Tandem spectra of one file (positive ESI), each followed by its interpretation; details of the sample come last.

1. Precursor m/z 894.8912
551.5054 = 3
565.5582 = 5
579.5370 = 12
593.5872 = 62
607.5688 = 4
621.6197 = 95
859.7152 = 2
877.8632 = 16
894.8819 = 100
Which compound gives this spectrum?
Best ion formula, uncertain: C57H116NO5+. tR 707 s.
Peak assignments: 894.8819 C57H116NO5+ (precursor) | 877.8632 C57H113O5+ loss of NH3 | 621.6197 C41H81O3+ | 593.5872 C39H77O3+ | 565.5582 C37H73O3+

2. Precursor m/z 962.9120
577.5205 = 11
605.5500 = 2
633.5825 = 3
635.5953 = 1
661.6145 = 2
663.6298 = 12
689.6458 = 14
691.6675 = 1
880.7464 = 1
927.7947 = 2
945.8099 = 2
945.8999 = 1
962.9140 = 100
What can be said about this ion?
Lipid: TG 58:1 (C61H116O6, [M+NH4]+). Only the total of carbons and double bonds is known. tR 701 s.
Peak assignments: 962.9140 C61H120NO6+ (precursor) | 689.6458 C45H85O4+ | 663.6298 C43H83O4+ | 661.6145 C43H81O4+ | 635.5953 C41H79O4+ | 633.5825 C41H77O4+ | 605.5500 C39H73O4+ | 577.5205 C37H69O4+

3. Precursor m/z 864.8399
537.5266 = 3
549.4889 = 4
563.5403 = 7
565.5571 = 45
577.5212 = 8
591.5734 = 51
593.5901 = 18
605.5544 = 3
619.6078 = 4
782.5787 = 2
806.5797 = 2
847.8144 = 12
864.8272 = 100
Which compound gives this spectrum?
Best ion formula, uncertain: C55H110NO5+. tR 677 s.
Peak assignments: 864.8272 C55H110NO5+ (precursor) | 847.8144 C55H107O5+ loss of NH3 | 593.5901 C39H77O3+ | 591.5734 C39H75O3+ | 565.5571 C37H73O3+ | 563.5403 C37H71O3+ | 537.5266 C35H69O3+

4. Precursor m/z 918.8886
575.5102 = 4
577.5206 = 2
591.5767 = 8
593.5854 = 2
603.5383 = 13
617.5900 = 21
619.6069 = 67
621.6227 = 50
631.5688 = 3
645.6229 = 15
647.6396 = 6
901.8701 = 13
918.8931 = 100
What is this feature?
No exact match. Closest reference: TG 56:2 ([M+NH4]+ 932.8641), shifted by -13.9793 (+H2 -O). Ion C59H116NO5+, neutral C59H112O5. Most simply a carbonyl reduced to CH2, position undetermined. The link is tentative. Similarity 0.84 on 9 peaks. tR 693 s.
Peak assignments: 918.8931 C59H116NO5+ (precursor) | 645.6229 C43H81O3+ | 621.6227 C41H81O3+ | 619.6069 C41H79O3+ | 617.5900 C41H77O3+ | 593.5854 C39H77O3+ | 577.5206 C37H69O4+

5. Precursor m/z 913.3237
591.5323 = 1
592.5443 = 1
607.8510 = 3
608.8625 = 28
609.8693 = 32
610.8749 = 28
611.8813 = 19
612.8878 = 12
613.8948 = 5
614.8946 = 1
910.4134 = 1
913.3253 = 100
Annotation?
Unknown. tR 631 s.

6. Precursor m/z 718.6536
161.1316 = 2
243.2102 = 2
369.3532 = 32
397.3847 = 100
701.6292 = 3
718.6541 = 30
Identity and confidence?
The ion is C49H84NO2+. Likely class: Steroids and steroid derivatives. Confidence 1.00. tR 652 s.
Peak assignments: 718.6541 C49H84NO2+ (precursor) | 397.3847 C29H49+ | 369.3532 C27H45+

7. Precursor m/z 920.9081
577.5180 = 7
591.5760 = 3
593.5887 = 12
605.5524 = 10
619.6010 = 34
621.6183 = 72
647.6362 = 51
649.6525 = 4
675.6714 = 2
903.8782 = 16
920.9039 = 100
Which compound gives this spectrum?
Best ion formula, uncertain: C59H118NO5+. tR 710 s.
Peak assignments: 920.9039 C59H118NO5+ (precursor) | 903.8782 C59H115O5+ loss of NH3 | 649.6525 C43H85O3+ | 647.6362 C43H83O3+ | 621.6183 C41H81O3+ | 619.6010 C41H79O3+ | 593.5887 C39H77O3+

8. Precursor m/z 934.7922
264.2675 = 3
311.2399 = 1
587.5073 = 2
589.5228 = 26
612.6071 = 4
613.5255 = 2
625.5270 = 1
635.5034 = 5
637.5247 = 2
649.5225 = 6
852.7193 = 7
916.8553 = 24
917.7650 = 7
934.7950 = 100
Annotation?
The ion is best explained as C60H104NO6+. tR 614 s.
Peak assignments: 917.7650 C60H101O6+ loss of NH3 | 852.7193 C58H94NO3+ loss of C2H10O3 | 649.5225 C43H69O4+ | 635.5034 C42H67O4+ | 612.6071 C42H78NO+ | 589.5228 C38H69O4+ | 587.5073 C38H67O4+ | 264.2675 C18H34N+

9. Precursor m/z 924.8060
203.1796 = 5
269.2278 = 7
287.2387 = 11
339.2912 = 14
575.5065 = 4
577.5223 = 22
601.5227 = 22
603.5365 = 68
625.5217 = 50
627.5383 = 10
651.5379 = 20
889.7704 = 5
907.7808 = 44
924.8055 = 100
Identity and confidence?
The ion is C59H106NO6+. Likely class: Glycerolipids. Confidence 1.00. tR 627 s.
Peak assignments: 924.8055 C59H106NO6+ (precursor) | 907.7808 C59H103O6+ loss of NH3 | 889.7704 C59H101O5+ loss of H2O + NH3 | 651.5379 C43H71O4+ | 627.5383 C41H71O4+ | 625.5217 C41H69O4+ | 603.5365 C39H71O4+ | 601.5227 C39H69O4+ | 577.5223 C37H69O4+ | 575.5065 C37H67O4+ | 287.2387 C20H31O+ | 269.2278 C20H29+ | 203.1796 C15H23+

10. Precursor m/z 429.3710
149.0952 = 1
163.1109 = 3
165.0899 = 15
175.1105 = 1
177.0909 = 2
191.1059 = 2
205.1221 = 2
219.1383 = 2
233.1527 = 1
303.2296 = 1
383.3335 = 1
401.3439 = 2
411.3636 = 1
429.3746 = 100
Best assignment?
The ion is C29H49O2+. Likely class: Prenol lipids. Confidence 0.99. tR 703 s.
Peak assignments: 429.3746 C29H49O2+ (precursor) | 411.3636 C29H47O+ loss of H2O | 401.3439 C27H45O2+ loss of C2H4 | 383.3335 C27H43O+ loss of C2H6O | 303.2296 C20H31O2+ | 233.1527 C15H21O2+ | 219.1383 C14H19O2+ | 205.1221 C13H17O2+ | 191.1059 C12H15O2+ | 177.0909 C11H13O2+ | 175.1105 C12H15O+ | 165.0899 C10H13O2+ | 163.1109 C11H15O+ | 149.0952 C10H13O+
Candidates, with the chance of each: Cc1c(C)c2c(c(C)c1O)C=CC(C)(CCCC(C)CCCC(C)CCCC(C)C)O2 as [M+H]+: 12% | Tocopherylquinone, CC1=C(C)C(=O)C(CCC(C)(O)CCCC(C)CCCC(C)CCCC(C)C)=C(C)C1=O as [M+H-H2O]+: 9% | Cc1c(C)c2c(c(C)c1O)CCC(C)(CCCC(C)CCCC(C)CCCC(C)(C)O)O2 as [M+H-H2O]+: 4% | 13-hydroxy-alpha-tocopherol, Cc1c(C)c2c(c(C)c1O)CCC(C)(CCCC(C)CCCC(C)CCCC(C)CO)O2 as [M+H-H2O]+: 3% | not listed: 72%

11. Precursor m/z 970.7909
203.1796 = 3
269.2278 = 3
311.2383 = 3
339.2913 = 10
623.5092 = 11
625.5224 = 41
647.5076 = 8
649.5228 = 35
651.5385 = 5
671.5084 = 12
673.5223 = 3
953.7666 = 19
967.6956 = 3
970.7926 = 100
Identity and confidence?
The ion is C63H104NO6+. Likely class: Glycerolipids. Confidence 0.99. tR 607 s.
Peak assignments: 970.7926 C63H104NO6+ (precursor) | 953.7666 C63H101O6+ loss of NH3 | 673.5223 C45H69O4+ | 651.5385 C43H71O4+ | 649.5228 C43H69O4+ | 625.5224 C41H69O4+ | 311.2383 C22H31O+ | 269.2278 C20H29+ | 203.1796 C15H23+

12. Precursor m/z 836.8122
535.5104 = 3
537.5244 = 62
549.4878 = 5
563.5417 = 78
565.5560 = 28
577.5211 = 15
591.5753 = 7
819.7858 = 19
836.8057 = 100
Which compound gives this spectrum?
Best ion formula, uncertain: C53H106NO5+. tR 662 s.
Peak assignments: 836.8057 C53H106NO5+ (precursor) | 819.7858 C53H103O5+ loss of NH3 | 591.5753 C39H75O3+ | 565.5560 C37H73O3+ | 563.5417 C37H71O3+ | 537.5244 C35H69O3+ | 535.5104 C35H67O3+

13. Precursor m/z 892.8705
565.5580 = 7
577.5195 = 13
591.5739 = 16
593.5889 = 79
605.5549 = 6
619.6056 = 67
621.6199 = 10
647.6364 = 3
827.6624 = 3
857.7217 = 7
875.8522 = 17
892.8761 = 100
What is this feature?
C57H110O5, [M+NH4]+: TG O-54:1 or an isomer (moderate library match). Sum composition; the individual chains are not resolved. Belongs to ether triacylglycerol. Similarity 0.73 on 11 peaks. tR 693 s.
Peak assignments: 892.8761 C57H114NO5+ (precursor) | 619.6056 C41H79O3+ | 593.5889 C39H77O3+ | 591.5739 C39H75O3+ | 565.5580 C37H73O3+

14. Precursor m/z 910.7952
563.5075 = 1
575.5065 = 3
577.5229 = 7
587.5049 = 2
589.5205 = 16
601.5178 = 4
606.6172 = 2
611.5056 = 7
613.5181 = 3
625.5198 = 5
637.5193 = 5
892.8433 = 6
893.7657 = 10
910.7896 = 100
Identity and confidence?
Lipid: TG 55:6 (C58H100O6, [M+NH4]+). Only the total of carbons and double bonds is known. tR 619 s.
Peak assignments: 910.7896 C58H104NO6+ (precursor) | 893.7657 C58H101O6+ loss of NH3 | 637.5193 C42H69O4+ | 625.5198 C41H69O4+ | 613.5181 C40H69O4+ | 611.5056 C40H67O4+ | 606.6172 C40H80NO2+ | 601.5178 C39H69O4+ | 589.5205 C38H69O4+ | 587.5049 C38H67O4+ | 577.5229 C37H69O4+ | 575.5065 C37H67O4+ | 563.5075 C36H67O4+

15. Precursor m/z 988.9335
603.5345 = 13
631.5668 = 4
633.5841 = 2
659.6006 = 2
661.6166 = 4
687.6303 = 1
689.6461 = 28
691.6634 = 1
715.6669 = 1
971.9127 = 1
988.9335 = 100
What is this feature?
Lipid: TG 60:2 (C63H118O6, [M+NH4]+). Only the total of carbons and double bonds is known. tR 698 s.
Peak assignments: 988.9335 C63H122NO6+ (precursor) | 689.6461 C45H85O4+ | 661.6166 C43H81O4+ | 659.6006 C43H79O4+ | 633.5841 C41H77O4+ | 631.5668 C41H75O4+ | 603.5345 C39H71O4+

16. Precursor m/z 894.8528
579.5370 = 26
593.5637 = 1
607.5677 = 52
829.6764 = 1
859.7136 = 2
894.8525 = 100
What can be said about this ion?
triacylglycerol; TG 53:0; C56H108O6; [M+NH4]+. tR 675 s.
Peak assignments: 894.8525 C56H112NO6+ (precursor) | 607.5677 C39H75O4+ | 579.5370 C37H71O4+

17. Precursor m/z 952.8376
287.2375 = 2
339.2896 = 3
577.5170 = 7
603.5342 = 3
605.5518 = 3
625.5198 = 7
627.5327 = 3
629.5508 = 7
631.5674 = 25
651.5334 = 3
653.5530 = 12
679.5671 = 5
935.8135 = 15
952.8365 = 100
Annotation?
[M+NH4]+ of TG 58:6, C61H106O6 (rule-based lipid annotation). Sum composition; the individual chains are not resolved. tR 640 s.
Peak assignments: 952.8365 C61H110NO6+ (precursor) | 935.8135 C61H107O6+ loss of NH3 | 679.5671 C45H75O4+ | 653.5530 C43H73O4+ | 651.5334 C43H71O4+ | 631.5674 C41H75O4+ | 629.5508 C41H73O4+ | 627.5327 C41H71O4+ | 625.5198 C41H69O4+ | 605.5518 C39H73O4+ | 603.5342 C39H71O4+ | 577.5170 C37H69O4+ | 339.2896 C21H39O3+ | 287.2375 C20H31O+

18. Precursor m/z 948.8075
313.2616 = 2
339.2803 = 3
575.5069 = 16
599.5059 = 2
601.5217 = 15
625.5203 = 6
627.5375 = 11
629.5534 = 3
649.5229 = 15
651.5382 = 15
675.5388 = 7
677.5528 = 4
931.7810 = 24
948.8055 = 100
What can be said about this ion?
triacylglycerol; TG 58:8; C61H102O6; [M+NH4]+. tR 617 s.
Peak assignments: 948.8055 C61H106NO6+ (precursor) | 931.7810 C61H103O6+ loss of NH3 | 677.5528 C45H73O4+ | 675.5388 C45H71O4+ | 651.5382 C43H71O4+ | 649.5229 C43H69O4+ | 629.5534 C41H73O4+ | 627.5375 C41H71O4+ | 625.5203 C41H69O4+ | 601.5217 C39H69O4+ | 599.5059 C39H67O4+ | 575.5069 C37H67O4+

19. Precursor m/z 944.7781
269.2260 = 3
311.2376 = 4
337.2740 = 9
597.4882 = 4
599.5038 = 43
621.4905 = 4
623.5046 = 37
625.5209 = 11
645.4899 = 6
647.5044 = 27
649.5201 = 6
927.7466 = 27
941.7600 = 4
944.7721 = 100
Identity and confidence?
[M+NH4]+ of TG 58:10, C61H98O6 (rule-based lipid annotation). tR 599 s.
Peak assignments: 944.7721 C61H102NO6+ (precursor) | 927.7466 C61H99O6+ loss of NH3 | 649.5201 C43H69O4+ | 647.5044 C43H67O4+ | 645.4899 C43H65O4+ | 625.5209 C41H69O4+ | 623.5046 C41H67O4+ | 621.4905 C41H65O4+ | 599.5038 C39H67O4+ | 597.4882 C39H65O4+ | 337.2740 C21H37O3+ | 311.2376 C22H31O+ | 269.2260 C20H29+

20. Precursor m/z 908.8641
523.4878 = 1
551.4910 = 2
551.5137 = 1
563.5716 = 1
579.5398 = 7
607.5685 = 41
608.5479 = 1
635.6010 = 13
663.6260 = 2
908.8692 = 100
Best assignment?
[M+NH4]+ of TG 54:0, C57H110O6 (rule-based lipid annotation). Only the total of carbons and double bonds is known. tR 682 s.
Peak assignments: 908.8692 C57H114NO6+ (precursor) | 663.6260 C43H83O4+ | 635.6010 C41H79O4+ | 607.5685 C39H75O4+

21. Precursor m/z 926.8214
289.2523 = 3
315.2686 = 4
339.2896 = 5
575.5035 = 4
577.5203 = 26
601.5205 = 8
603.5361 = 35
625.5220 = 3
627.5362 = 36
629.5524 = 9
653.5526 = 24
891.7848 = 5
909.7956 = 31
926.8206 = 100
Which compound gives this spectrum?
triacylglycerol; TG 56:5; C59H104O6; [M+NH4]+. Sum composition; the individual chains are not resolved. tR 635 s.
Peak assignments: 926.8206 C59H108NO6+ (precursor) | 909.7956 C59H105O6+ loss of NH3 | 891.7848 C59H103O5+ loss of H2O + NH3 | 653.5526 C43H73O4+ | 629.5524 C41H73O4+ | 627.5362 C41H71O4+ | 625.5220 C41H69O4+ | 603.5361 C39H71O4+ | 601.5205 C39H69O4+ | 577.5203 C37H69O4+ | 575.5035 C37H67O4+ | 339.2896 C21H39O3+ | 315.2686 C22H35O+ | 289.2523 C20H33O+

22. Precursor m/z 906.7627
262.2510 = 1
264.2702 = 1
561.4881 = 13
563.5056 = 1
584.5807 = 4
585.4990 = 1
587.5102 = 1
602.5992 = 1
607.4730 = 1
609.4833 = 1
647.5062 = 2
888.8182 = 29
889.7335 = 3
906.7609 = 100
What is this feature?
Lipid: TG 55:8 (C58H96O6, [M+NH4]+). tR 604 s.
Peak assignments: 906.7609 C58H100NO6+ (precursor) | 889.7335 C58H97O6+ loss of NH3 | 647.5062 C43H67O4+ | 609.4833 C40H65O4+ | 607.4730 C40H63O4+ | 584.5807 C40H74NO+ | 561.4881 C36H65O4+ | 262.2510 C18H32N+

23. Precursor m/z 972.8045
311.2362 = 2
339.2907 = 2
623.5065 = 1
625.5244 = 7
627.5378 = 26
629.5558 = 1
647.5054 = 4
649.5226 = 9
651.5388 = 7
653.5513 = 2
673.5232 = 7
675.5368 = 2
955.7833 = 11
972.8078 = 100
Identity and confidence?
The ion is C63H106NO6+. Likely class: Glycerolipids. Confidence 0.99. tR 615 s.
Peak assignments: 972.8078 C63H106NO6+ (precursor) | 675.5368 C45H71O4+ | 653.5513 C43H73O4+ | 651.5388 C43H71O4+ | 649.5226 C43H69O4+ | 647.5054 C43H67O4+ | 627.5378 C41H71O4+ | 311.2362 C22H31O+

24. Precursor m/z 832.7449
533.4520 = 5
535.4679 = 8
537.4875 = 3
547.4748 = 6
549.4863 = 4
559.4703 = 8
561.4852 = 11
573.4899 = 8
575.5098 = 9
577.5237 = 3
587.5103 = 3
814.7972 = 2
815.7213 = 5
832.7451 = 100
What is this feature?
The ion is C52H98NO6+. Likely class: Glycerolipids. Confidence 1.00. tR 608 s.
Peak assignments: 832.7451 C52H98NO6+ (precursor) | 573.4899 C37H65O4+ | 561.4852 C36H65O4+ | 559.4703 C36H63O4+ | 549.4863 C35H65O4+ | 547.4748 C35H63O4+ | 537.4875 C34H65O4+ | 535.4679 C34H63O4+ | 533.4520 C34H61O4+

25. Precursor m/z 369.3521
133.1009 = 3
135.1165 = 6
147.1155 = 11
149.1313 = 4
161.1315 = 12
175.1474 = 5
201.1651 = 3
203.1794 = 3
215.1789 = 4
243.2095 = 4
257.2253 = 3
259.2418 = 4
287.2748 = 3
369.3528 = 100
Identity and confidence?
The ion is C27H45+. Likely class: Steroids and steroid derivatives. Confidence 1.00. tR 628 s.
Peak assignments: 369.3528 C27H45+ (precursor) | 287.2748 C21H35+ loss of C6H10 | 259.2418 C19H31+ | 257.2253 C19H29+ | 243.2095 C18H27+ | 215.1789 C16H23+ | 203.1794 C15H23+ | 201.1651 C15H21+ | 175.1474 C13H19+ | 161.1315 C12H17+ | 149.1313 C11H17+ | 147.1155 C11H15+ | 135.1165 C10H15+ | 133.1009 C10H13+

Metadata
Organism or sample type: Mus musculus
Time: 24 weeks of age
Treatment: high-fat diet plus streptozotocin, diet reversed to control
Strain: C57BL/6
Material: plasma
Study: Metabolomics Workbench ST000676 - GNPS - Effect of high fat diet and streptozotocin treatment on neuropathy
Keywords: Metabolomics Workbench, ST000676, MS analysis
